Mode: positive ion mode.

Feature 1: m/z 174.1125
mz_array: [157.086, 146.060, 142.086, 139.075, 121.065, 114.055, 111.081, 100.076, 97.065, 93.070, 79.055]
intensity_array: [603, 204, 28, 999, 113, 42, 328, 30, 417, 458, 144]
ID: C8H16NO3+; most likely C8H12O3 as [M+NH4]+. No structure assigned. (p = 0.93). Retention time: 2.7 min.
Annotated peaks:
- 79.055 = C6H7+ (loss of C2H9NO3)
- 93.070 = C7H9+ (loss of CH7NO3)
- 97.065 = C6H9O+ (loss of C2H7NO2)
- 111.081 = C7H11O+ (loss of CH5NO2)
- 121.065 = C8H9O+ (loss of 2 H2O + NH3)
- 139.075 = C8H11O2+ (loss of H2O + NH3)
- 157.086 = C8H13O3+ (loss of NH3)

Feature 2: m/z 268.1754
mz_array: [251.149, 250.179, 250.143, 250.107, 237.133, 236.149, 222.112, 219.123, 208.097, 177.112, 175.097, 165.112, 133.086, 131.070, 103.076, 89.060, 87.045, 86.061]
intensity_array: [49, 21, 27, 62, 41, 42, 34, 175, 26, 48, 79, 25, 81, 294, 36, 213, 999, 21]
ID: C11H26NO6+; most likely C11H22O6 as [M+NH4]+. No structure assigned. (p = 0.98). Retention time: 3.4 min.
Possible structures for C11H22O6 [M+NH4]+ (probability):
- methyl 3-[2-[2-(2-methoxyethoxy)ethoxy]ethoxy]propanoate, COCCOCCOCCOCCC(=O)OC: 0.12
- not listed: 0.88
Annotated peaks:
- 87.045 = C4H7O2+ (loss of C7H19NO4)
- 89.060 = C4H9O2+ (loss of C7H17NO4)
- 131.070 = C6H11O3+ (loss of C5H15NO3)
- 133.086 = C6H13O3+ (loss of C5H13NO3)
- 175.097 = C8H15O4+ (loss of C3H11NO2)
- 177.112 = C8H17O4+ (loss of C3H9NO2)
- 219.123 = C10H19O5+ (loss of CH7NO)
- 236.149 = C10H22NO5+ (loss of CH4O)
- 237.133 = C10H21O6+ (loss of CH5N)

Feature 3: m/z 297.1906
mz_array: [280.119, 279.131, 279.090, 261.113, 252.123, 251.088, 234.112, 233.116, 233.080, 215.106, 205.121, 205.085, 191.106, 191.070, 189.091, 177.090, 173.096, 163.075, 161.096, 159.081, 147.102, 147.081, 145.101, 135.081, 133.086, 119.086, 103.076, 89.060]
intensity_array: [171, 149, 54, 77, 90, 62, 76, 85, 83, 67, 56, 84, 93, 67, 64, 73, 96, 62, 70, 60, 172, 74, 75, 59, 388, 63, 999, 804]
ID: C13H29O7+; most likely C13H28O7 as [M+H]+. No structure assigned. (p = 0.98). Retention time: 3.7 min.
Possible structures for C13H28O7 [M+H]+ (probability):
- hexaethylene glycol monomethyl ether, COCCOCCOCCOCCOCCOCCO: 0.46
- not listed: 0.54
Annotated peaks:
- 89.060 = C4H9O2+
- 103.076 = C5H11O2+ (loss of C8H18O5)
- 119.086 = C9H11+ (loss of C4H18O7)
- 133.086 = C6H13O3+ (loss of C7H16O4)
- 135.081 = C9H11O+ (loss of C4H18O6)
- 145.101 = C11H13+ (loss of C2H16O7)
- 147.081 = C10H11O+ (loss of C3H18O6)
- 147.102 = C7H15O3+ (loss of C6H14O4)
- 159.081 = C11H11O+ (loss of C2H18O6)
- 161.096 = C11H13O+ (loss of C2H16O6)
- 163.075 = C10H11O2+ (loss of C3H18O5)

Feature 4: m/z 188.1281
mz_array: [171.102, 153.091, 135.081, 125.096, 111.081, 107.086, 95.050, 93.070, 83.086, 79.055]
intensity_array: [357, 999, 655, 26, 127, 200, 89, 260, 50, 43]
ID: C9H18NO3+; most likely C9H14O3 as [M+NH4]+. No structure assigned. Likely class: Lactones. (p = 0.96). Retention time: 3.8 min.
Possible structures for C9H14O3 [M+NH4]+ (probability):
- 5-(4-oxopentyl)oxolan-2-one, CC(=O)CCCC1CCC(=O)O1: 0.22
- 6-(3-oxobutyl)oxan-2-one, CC(=O)CCC1CCCC(=O)O1: 0.04
- not listed: 0.74
Annotated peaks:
- 79.055 = C6H7+ (loss of C3H11NO3)
- 83.086 = C6H11+ (loss of C3H7NO3)
- 93.070 = C7H9+ (loss of C2H9NO3)
- 95.050 = C6H7O+ (loss of C3H11NO2)
- 107.086 = C8H11+ (loss of CH7NO3)
- 111.081 = C7H11O+ (loss of C2H7NO2)
- 135.081 = C9H11O+ (loss of 2 H2O + NH3)
- 153.091 = C9H13O2+ (loss of H2O + NH3)
- 171.102 = C9H15O3+ (loss of NH3)

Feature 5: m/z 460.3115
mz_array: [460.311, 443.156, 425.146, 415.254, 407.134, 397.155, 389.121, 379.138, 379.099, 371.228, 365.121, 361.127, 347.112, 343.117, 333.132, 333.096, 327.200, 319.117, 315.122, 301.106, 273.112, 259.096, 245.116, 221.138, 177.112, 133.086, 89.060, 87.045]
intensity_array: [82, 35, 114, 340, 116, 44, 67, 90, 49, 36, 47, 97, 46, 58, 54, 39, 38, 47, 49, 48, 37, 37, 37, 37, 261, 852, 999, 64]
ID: C20H46NO10+; most likely C20H42O10 as [M+NH4]+. No structure assigned. Likely class: Organooxygen compounds. (p = 0.95). Retention time: 3.9 min.
Annotated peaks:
- 87.045 = C4H7O2+
- 89.060 = C4H9O2+
- 133.086 = C6H13O3+
- 177.112 = C8H17O4+
- 460.311 = C20H46NO10+ (precursor)

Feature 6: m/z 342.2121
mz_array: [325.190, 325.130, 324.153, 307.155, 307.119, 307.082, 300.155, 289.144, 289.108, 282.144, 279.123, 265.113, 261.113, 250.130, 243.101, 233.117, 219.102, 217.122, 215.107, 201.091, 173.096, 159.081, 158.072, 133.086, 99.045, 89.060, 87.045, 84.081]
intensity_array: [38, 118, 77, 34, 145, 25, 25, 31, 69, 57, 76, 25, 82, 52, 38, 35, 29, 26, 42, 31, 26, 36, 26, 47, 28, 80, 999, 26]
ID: C14H32NO8+; most likely C14H28O8 as [M+NH4]+. No structure assigned. (p = 0.98). Retention time: 4.0 min.
Annotated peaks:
- 87.045 = C4H7O2+
- 89.060 = C4H9O2+
- 133.086 = C6H13O3+

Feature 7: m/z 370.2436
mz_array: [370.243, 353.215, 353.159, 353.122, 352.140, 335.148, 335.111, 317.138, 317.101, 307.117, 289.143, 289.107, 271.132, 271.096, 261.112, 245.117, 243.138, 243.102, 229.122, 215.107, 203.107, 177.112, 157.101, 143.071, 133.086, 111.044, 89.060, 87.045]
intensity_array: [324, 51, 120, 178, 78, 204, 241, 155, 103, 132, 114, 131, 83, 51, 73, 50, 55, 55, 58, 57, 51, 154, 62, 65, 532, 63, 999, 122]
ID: C16H36NO8+; most likely C16H32O8 as [M+NH4]+. No structure assigned. (p = 0.95). Retention time: 4.2 min.
Annotated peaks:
- 87.045 = C4H7O2+
- 89.060 = C4H9O2+
- 111.044 = C6H7O2+
- 133.086 = C6H13O3+
- 143.071 = C7H11O3+
- 157.101 = C12H13+
- 177.112 = C8H17O4+ (loss of C8H19NO4)
- 203.107 = C13H15O2+ (loss of C3H21NO6)
- 370.243 = C16H36NO8+ (precursor)

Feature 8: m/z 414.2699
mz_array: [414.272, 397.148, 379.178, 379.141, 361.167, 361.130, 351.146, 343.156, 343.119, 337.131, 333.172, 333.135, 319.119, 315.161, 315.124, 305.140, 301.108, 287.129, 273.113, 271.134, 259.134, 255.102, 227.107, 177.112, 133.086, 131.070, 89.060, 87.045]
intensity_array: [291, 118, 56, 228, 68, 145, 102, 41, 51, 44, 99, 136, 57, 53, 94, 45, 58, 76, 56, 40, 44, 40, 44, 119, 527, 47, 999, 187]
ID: C18H40NO9+; most likely C18H36O9 as [M+NH4]+. No structure assigned. (p = 0.90). Retention time: 4.6 min.
Possible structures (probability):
- C=COCCOCCOCCOCCOCCOCCOCCOCCO as [M+NH4]+: 0.13
- NCCOCCOCCOCCOCCOCCOCCOCCOCCO as [M+H]+: 0.08
- not listed: 0.79
Annotated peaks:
- 87.045 = C4H7O2+
- 89.060 = C4H9O2+
- 131.070 = C6H11O3+
- 133.086 = C6H13O3+
- 177.112 = C8H17O4+
- 227.107 = C15H15O2+ (loss of C3H25NO7)
- 414.272 = C18H40NO9+ (precursor)

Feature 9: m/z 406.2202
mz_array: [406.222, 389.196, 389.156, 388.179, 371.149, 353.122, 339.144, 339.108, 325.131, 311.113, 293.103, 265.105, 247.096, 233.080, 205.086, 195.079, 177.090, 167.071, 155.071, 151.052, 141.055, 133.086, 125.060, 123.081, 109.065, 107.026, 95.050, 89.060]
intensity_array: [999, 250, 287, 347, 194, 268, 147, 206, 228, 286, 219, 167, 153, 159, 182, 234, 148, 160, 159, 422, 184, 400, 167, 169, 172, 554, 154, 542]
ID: C16H37ClNO8+; most likely C16H33ClO8 as [M+NH4]+. No structure assigned. Likely class: Organooxygen compounds. (p = 0.93). Retention time: 5.1 min.
Possible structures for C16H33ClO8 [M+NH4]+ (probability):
- OCCOCCOCCOCCOCCOCCOCCOCCCl: 0.47
- not listed: 0.53
Annotated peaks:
- 89.060 = C4H9O2+
- 95.050 = C6H7O+
- 107.026 = C4H8ClO+
- 109.065 = C7H9O+
- 123.081 = C8H11O+
- 125.060 = C7H9O2+
- 133.086 = C6H13O3+
- 141.055 = C7H9O3+
- 151.052 = C6H12ClO2+
- 155.071 = C8H11O3+
- 167.071 = C9H11O3+
- 195.079 = C8H16ClO3+
- 389.196 = C16H34ClO8+ (loss of NH3)
- 406.222 = C16H37ClNO8+ (precursor)

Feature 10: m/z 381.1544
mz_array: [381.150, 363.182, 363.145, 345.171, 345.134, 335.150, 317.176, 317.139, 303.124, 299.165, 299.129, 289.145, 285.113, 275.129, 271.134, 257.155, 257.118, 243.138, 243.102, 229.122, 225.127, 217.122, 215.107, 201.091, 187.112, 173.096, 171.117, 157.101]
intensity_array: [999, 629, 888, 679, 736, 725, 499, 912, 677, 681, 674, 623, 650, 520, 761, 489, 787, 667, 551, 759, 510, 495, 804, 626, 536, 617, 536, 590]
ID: Unassigned. Retention time: 5.7 min.

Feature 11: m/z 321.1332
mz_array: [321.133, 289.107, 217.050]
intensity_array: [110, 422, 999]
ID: C17H21O6+; most likely C17H20O6 as [M+H]+. No structure assigned. (p = 0.94). Retention time: 7.6 min.
Annotated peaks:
- 217.050 = C12H9O4+ (loss of C5H12O2)
- 321.133 = C17H21O6+ (precursor)

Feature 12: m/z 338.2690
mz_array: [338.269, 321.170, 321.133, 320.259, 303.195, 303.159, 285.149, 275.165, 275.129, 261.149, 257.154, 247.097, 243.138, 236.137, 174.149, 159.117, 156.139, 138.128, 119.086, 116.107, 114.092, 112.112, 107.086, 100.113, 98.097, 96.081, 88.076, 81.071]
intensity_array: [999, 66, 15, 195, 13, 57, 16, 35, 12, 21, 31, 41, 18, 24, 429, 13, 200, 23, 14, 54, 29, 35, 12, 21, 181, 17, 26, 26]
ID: C20H36NO3+; most likely C20H35NO3 as [M+H]+. No structure assigned. (p = 0.85). Retention time: 7.9 min.
Annotated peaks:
- 81.071 = C6H9+
- 88.076 = C4H10NO+
- 98.097 = C6H12N+
- 100.113 = C6H14N+
- 112.112 = C7H14N+
- 114.092 = C6H12NO+
- 116.107 = C6H14NO+
- 138.128 = C9H16N+
- 156.139 = C9H18NO+ (loss of C11H18O2)
- 174.149 = C9H20NO2+ (loss of C11H16O)
- 320.259 = C20H34NO2+ (loss of H2O)
- 338.269 = C20H36NO3+ (precursor)

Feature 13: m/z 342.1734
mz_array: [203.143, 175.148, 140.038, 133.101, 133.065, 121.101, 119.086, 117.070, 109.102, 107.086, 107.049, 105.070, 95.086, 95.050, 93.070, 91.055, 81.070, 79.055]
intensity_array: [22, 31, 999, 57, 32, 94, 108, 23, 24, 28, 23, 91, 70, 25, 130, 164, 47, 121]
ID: Composition C17H28NO4S+; not identified further. (p = 0.95). Retention time: 8.2 min.
Annotated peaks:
- 79.055 = C6H7+
- 81.070 = C6H9+
- 91.055 = C7H7+
- 93.070 = C7H9+
- 95.086 = C7H11+
- 105.070 = C8H9+
- 119.086 = C9H11+
- 121.101 = C9H13+
- 133.101 = C10H13+
- 140.038 = C3H10NO3S+

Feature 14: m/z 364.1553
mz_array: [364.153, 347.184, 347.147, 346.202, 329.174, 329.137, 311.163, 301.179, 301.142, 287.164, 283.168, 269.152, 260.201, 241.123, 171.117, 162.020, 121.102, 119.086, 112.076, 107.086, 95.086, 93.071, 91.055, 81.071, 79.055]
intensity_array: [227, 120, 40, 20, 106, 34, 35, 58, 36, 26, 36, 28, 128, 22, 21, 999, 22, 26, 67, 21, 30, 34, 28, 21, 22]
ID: Composition C17H27NNaO4S+; not identified further. Another ion of the same compound would help confirm this. (p = 0.93). Retention time: 8.2 min.
Annotated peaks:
- 112.076 = C6H10NO+
- 260.201 = C17H26NO+ (loss of HNaO3S)
- 301.179 = C17H26NaO3+ (loss of HNOS)
- 364.153 = C17H27NNaO4S+ (precursor)

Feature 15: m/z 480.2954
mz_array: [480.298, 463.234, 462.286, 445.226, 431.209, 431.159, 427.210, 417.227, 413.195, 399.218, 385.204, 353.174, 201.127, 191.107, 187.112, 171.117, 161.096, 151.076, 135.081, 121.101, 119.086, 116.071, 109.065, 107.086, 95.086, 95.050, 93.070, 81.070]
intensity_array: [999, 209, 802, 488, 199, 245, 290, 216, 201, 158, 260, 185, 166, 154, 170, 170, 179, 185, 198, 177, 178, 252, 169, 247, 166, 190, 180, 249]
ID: Composition C26H42NO7+; not identified further. (p = 0.94). Retention time: 8.4 min.
Annotated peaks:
- 81.070 = C6H9+
- 93.070 = C7H9+
- 95.050 = C6H7O+
- 95.086 = C7H11+
- 107.086 = C8H11+
- 109.065 = C7H9O+
- 116.071 = C5H10NO2+
- 119.086 = C9H11+
- 121.101 = C9H13+
- 135.081 = C9H11O+
- 151.076 = C9H11O2+
- 161.096 = C11H13O+
- 171.117 = C13H15+
- 187.112 = C13H15O+
- 191.107 = C12H15O2+
- 201.127 = C14H17O+
- 399.218 = C24H31O5+ (loss of C2H11NO2)
- 462.286 = C26H40NO6+ (loss of H2O)
- 480.298 = C26H42NO7+ (precursor)

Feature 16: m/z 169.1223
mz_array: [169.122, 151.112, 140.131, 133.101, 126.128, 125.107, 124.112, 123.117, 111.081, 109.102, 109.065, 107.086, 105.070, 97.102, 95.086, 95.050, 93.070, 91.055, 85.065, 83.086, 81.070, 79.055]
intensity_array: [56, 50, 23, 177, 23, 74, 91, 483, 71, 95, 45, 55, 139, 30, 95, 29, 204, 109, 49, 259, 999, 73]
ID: Composition C10H17O2+; not identified further. Possibly formed in the source. (p = 1.00). Retention time: 8.4 min.
Annotated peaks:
- 79.055 = C6H7+ (loss of C4H10O2)
- 81.070 = C6H9+ (loss of C4H8O2)
- 83.086 = C6H11+ (loss of C4H6O2)
- 85.065 = C5H9O+ (loss of C5H8O)
- 91.055 = C7H7+ (loss of C3H10O2)
- 93.070 = C7H9+ (loss of C3H8O2)
- 95.086 = C7H11+ (loss of C3H6O2)
- 105.070 = C8H9+ (loss of C2H8O2)
- 107.086 = C8H11+ (loss of C2H6O2)
- 109.065 = C7H9O+ (loss of C3H8O)
- 109.102 = C8H13+ (loss of C2H4O2)
- 111.081 = C7H11O+ (loss of C3H6O)
- 123.117 = C9H15+ (loss of CH2O2)
- 133.101 = C10H13+ (loss of 2 H2O)
- 151.112 = C10H15O+ (loss of H2O)
- 169.122 = C10H17O2+ (precursor)

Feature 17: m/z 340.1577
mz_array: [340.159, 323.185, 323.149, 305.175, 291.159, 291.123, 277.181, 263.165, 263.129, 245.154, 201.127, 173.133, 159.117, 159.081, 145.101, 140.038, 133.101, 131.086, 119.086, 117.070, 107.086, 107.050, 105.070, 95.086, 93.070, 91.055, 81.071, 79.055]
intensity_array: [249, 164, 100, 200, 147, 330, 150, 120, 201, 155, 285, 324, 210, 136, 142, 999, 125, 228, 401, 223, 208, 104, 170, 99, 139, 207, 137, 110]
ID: Composition C17H26NO4S+; not identified further. (p = 0.93). Retention time: 9.1 min.
Annotated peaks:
- 79.055 = C6H7+
- 81.071 = C6H9+
- 91.055 = C7H7+
- 93.070 = C7H9+
- 95.086 = C7H11+
- 105.070 = C8H9+
- 107.050 = C7H7O+
- 107.086 = C8H11+
- 117.070 = C9H9+
- 119.086 = C9H11+
- 131.086 = C10H11+
- 133.101 = C10H13+
- 140.038 = C3H10NO3S+
- 145.101 = C11H13+ (loss of C6H13NO4S)
- 159.081 = C11H11O+ (loss of C6H15NO3S)
- 159.117 = C12H15+ (loss of C5H11NO4S)
- 173.133 = C13H17+ (loss of C4H9NO4S)
- 201.127 = C14H17O+ (loss of C3H9NO3S)
- 245.154 = C16H21O2+ (loss of CH5NO2S)
- 263.129 = C15H19O4+ (loss of C2H7NS)
- 263.165 = C16H23O3+ (loss of CH3NOS)
- 277.181 = C17H25O3+ (loss of HNOS)
- 291.159 = C17H23O4+ (loss of H3NS)
- 340.159 = C17H26NO4S+ (precursor)

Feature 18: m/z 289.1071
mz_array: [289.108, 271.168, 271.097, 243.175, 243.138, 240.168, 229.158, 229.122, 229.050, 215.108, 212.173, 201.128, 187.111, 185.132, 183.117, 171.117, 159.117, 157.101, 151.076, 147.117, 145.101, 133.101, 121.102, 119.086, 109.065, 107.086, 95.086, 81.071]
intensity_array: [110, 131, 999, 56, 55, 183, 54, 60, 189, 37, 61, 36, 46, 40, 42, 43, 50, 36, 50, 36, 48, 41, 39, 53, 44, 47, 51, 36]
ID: Composition C16H17O5+; not identified further. (p = 0.99). Retention time: 9.3 min.
Annotated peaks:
- 95.086 = C7H11+ (loss of C9H6O5)
- 107.086 = C8H11+ (loss of C8H6O5)
- 109.065 = C7H9O+ (loss of C9H8O4)
- 119.086 = C9H11+ (loss of C7H6O5)
- 133.101 = C10H13+ (loss of C6H4O5)
- 145.101 = C11H13+ (loss of C5H4O5)
- 151.076 = C9H11O2+ (loss of C7H6O3)
- 159.117 = C12H15+ (loss of C4H2O5)
- 171.117 = C13H15+ (loss of C3H2O5)
- 183.117 = C14H15+ (loss of C2H2O5)
- 187.111 = C13H15O+ (loss of C3H2O4)
- 229.050 = C13H9O4+ (loss of C3H8O)
- 271.097 = C16H15O4+ (loss of H2O)
- 289.108 = C16H17O5+ (precursor)

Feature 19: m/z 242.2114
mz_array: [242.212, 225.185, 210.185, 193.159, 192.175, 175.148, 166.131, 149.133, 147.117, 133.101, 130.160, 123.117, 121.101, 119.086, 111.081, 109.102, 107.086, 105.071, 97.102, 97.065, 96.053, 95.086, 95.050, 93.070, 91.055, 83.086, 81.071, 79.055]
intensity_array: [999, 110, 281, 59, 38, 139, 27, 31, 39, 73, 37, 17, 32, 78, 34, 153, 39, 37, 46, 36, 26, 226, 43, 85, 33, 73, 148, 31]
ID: Composition C14H28NO2+; not identified further. (p = 1.00). Retention time: 9.4 min.
Annotated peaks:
- 79.055 = C6H7+ (loss of C8H21NO2)
- 81.071 = C6H9+ (loss of C8H19NO2)
- 83.086 = C6H11+ (loss of C8H17NO2)
- 91.055 = C7H7+ (loss of C7H21NO2)
- 93.070 = C7H9+ (loss of C7H19NO2)
- 95.050 = C6H7O+ (loss of C8H21NO)
- 95.086 = C7H11+ (loss of C7H17NO2)
- 97.065 = C6H9O+ (loss of C8H19NO)
- 97.102 = C7H13+ (loss of C7H15NO2)
- 105.071 = C8H9+ (loss of C6H19NO2)
- 107.086 = C8H11+ (loss of C6H17NO2)
- 109.102 = C8H13+ (loss of C6H15NO2)
- 111.081 = C7H11O+ (loss of C7H17NO)
- 119.086 = C9H11+ (loss of C5H17NO2)
- 121.101 = C9H13+ (loss of C5H15NO2)
- 123.117 = C9H15+ (loss of C5H13NO2)
- 130.160 = C8H20N+ (loss of C6H8O2)
- 133.101 = C10H13+ (loss of C4H15NO2)
- 147.117 = C11H15+ (loss of C3H13NO2)
- 149.133 = C11H17+ (loss of C3H11NO2)
- 175.148 = C13H19+ (loss of CH9NO2)
- 192.175 = C13H22N+ (loss of CH6O2)
- 193.159 = C13H21O+ (loss of CH7NO)
- 210.185 = C13H24NO+ (loss of CH4O)
- 225.185 = C14H25O2+ (loss of NH3)
- 242.212 = C14H28NO2+ (precursor)

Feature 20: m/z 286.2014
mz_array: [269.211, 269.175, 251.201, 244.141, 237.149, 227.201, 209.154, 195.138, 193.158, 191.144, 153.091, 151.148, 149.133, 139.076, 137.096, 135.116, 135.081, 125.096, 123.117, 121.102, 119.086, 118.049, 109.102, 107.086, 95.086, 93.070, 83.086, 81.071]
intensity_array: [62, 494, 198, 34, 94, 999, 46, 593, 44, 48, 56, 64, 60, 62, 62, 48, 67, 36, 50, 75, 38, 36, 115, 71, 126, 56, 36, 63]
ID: Composition C15H28NO4+; not identified further. (p = 1.00). Retention time: 9.8 min.
Annotated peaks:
- 81.071 = C6H9+
- 93.070 = C7H9+ (loss of C8H19NO4)
- 95.086 = C7H11+ (loss of C8H17NO4)
- 107.086 = C8H11+ (loss of C7H17NO4)
- 109.102 = C8H13+ (loss of C7H15NO4)
- 121.102 = C9H13+ (loss of C6H15NO4)
- 123.117 = C9H15+ (loss of C6H13NO4)
- 135.081 = C9H11O+ (loss of C6H17NO3)
- 135.116 = C10H15+ (loss of C5H13NO4)
- 137.096 = C9H13O+ (loss of C6H15NO3)
- 139.076 = C8H11O2+ (loss of C7H17NO2)
- 149.133 = C11H17+ (loss of C4H11NO4)
- 151.148 = C11H19+ (loss of C4H9NO4)
- 153.091 = C9H13O2+ (loss of C6H15NO2)
- 191.144 = C13H19O+ (loss of C2H9NO3)
- 195.138 = C12H19O2+ (loss of C3H9NO2)
- 209.154 = C13H21O2+ (loss of C2H7NO2)
- 227.201 = C14H27O2+ (loss of CHNO2)
- 237.149 = C14H21O3+ (loss of CH7NO)
- 269.175 = C15H25O4+ (loss of NH3)

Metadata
Source given for the study: environmental samples
Acquired on: Q Exactive
Preparation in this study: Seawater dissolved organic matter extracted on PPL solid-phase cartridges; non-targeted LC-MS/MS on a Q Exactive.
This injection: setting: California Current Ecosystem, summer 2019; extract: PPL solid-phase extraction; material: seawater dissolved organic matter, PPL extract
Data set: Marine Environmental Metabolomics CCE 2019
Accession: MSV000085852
